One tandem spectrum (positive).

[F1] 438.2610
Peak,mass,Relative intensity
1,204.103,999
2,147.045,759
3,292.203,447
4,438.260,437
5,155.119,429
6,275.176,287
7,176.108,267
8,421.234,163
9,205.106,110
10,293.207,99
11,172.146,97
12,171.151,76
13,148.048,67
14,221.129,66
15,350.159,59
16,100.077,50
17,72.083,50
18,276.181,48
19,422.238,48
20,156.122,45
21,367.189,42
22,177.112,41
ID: Likely formula C22H35N3O6 ([M+H]+, ion C22H36N3O6+). Confidence 0.96. tR 21 s.
Peaks: 438.260 C22H36N3O6+ (precursor); 421.234 C22H33N2O6+ loss of NH3; 367.189 C18H27N2O6+ loss of C4H9N; 292.203 C16H26N3O2+; 275.176 C16H23N2O2+; 221.129 C12H17N2O2+; 204.103 C12H14NO2+; 176.108 C11H14NO+; 172.146 C8H18N3O+; 171.151 C9H19N2O+; 155.119 C8H15N2O+; 147.045 C9H7O2+; 100.077 C5H10NO+
Chance of each structure for C22H35N3O6 [M+H]+: CC1OC(Oc2ccc(C3CC(=O)NCCCNCCCCN3)cc2)C(O)C(O)C1O (in silico), p=14%; other, p=86%

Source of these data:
Source given for the study: food metagenome
MS platform: maXis
Material: food and beverage
Method: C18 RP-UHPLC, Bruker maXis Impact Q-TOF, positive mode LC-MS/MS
Extract: ethanol
Study: Global Foodomics dataset 3500
Keywords: food
